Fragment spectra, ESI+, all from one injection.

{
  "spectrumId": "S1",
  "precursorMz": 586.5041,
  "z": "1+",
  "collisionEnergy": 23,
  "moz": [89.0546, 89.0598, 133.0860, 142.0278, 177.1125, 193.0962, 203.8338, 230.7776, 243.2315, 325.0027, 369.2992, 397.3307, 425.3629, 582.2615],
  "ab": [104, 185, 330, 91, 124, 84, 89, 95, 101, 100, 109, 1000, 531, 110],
  "ion": ["", "", "", "", "", "", "", "", "C15H31O2+", "", "C22H41O4+", "C24H45O4+ (C10H23NO2 lost)", "C26H49O4+ (C8H19NO2 lost)", ""]
}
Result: Best ion formula, uncertain: C34H68NO6+. tR 1179 s.

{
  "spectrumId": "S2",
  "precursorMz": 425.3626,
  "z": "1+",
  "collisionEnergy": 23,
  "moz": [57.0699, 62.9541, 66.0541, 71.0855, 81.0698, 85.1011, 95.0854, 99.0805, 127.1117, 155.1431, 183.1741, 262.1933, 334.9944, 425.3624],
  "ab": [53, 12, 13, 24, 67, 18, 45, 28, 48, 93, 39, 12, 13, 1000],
  "ion": ["C4H9+", "", "", "C5H11+", "C6H9+", "C6H13+", "C7H11+", "C6H11O+", "C8H15O+", "C10H19O+", "C12H23O+", "", "", "C26H49O4+ precursor"]
}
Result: Composition C26H49O4+; not identified further. Possibly formed in the source. Estimated probability 1.00. tR 1179 s.

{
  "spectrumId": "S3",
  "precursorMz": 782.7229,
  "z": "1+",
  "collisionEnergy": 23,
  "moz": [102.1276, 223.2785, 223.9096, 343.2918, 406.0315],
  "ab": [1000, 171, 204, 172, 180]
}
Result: Composition C48H96NO6+; not identified further. Estimated probability 0.95. tR 1181 s.

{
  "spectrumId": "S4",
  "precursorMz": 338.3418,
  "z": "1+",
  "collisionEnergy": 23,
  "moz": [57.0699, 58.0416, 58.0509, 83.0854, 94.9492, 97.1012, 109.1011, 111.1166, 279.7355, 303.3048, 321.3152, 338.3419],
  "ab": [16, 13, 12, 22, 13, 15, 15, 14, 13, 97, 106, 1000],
  "ion": ["C4H9+", "", "", "C6H11+", "", "C7H13+", "C8H13+", "C8H15+", "", "C22H39+ (H2O + NH3 lost)", "C22H41O+ (NH3 lost)", "C22H44NO+ precursor"]
}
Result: Composition C22H44NO+; not identified further. Estimated probability 1.00. tR 1182 s.

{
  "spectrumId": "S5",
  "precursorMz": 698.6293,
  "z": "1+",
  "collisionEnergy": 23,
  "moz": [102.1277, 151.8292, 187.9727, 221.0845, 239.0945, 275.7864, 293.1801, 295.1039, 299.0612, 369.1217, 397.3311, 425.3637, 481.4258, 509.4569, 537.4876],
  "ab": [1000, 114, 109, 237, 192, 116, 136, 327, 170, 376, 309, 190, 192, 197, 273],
  "ion": ["", "", "", "", "", "", "", "", "", "", "C24H45O4+", "", "C30H57O4+", "C32H61O4+ (C10H23NO2 lost)", "C34H65O4+ (C8H19NO2 lost)"]
}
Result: Composition C42H84NO6+; not identified further. Likely class: Glycerolipids. Estimated probability 0.99. tR 1183 s.

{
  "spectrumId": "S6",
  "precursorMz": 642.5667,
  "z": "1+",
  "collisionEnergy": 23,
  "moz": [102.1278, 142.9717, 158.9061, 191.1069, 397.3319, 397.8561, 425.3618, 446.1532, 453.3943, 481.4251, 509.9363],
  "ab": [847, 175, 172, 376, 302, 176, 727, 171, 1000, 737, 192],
  "ion": ["", "", "", "C12H15O2+", "C24H45O4+", "", "C26H49O4+", "", "C28H53O4+ (C10H23NO2 lost)", "C30H57O4+ (C8H19NO2 lost)", ""]
}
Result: Composition C38H76NO6+; not identified further. Estimated probability 1.00. tR 1184 s.

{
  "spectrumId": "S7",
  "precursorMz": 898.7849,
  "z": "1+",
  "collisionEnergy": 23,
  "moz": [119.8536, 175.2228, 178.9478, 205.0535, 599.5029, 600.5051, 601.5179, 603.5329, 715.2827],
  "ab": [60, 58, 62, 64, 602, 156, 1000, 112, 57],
  "ion": ["", "", "", "", "C39H67O4+", "", "C39H69O4+", "C39H71O4+", ""]
}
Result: Lipid: TG 54:5 (C57H100O6, [M+NH4]+). tR 1185 s.

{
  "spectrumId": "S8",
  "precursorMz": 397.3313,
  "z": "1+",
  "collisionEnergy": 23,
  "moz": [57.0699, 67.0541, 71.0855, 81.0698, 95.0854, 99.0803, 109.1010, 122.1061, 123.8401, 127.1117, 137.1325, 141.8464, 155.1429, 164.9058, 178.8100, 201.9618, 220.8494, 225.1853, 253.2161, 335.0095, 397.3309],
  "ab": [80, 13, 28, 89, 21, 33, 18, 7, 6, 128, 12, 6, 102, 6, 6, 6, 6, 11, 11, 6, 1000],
  "ion": ["C4H9+", "C5H7+", "C5H11+", "C6H9+", "C7H11+", "C6H11O+", "C8H13+", "", "", "C8H15O+", "C10H17+", "", "C10H19O+", "", "", "", "", "C14H25O2+ (C10H20O2 lost)", "C16H29O2+ (C8H16O2 lost)", "", "C24H45O4+ precursor"]
}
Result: Composition C24H45O4+; not identified further. Likely class: Fatty Acyls. Possibly formed in the source. Estimated probability 0.99. tR 1186 s.

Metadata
Organism or sample type: Homo sapiens
Mass spectrometer: Thermo Orbitrap Exploris 240
Preparation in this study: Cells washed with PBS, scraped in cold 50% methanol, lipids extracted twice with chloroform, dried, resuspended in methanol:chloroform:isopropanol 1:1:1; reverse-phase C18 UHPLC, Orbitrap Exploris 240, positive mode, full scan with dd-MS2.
Material: cultured fibroblast cells
Treatment: HCMV infection (TB40/E-GFP)
Time: 72 hours post infection
Strain: HFF-hTERT fibroblasts
Sample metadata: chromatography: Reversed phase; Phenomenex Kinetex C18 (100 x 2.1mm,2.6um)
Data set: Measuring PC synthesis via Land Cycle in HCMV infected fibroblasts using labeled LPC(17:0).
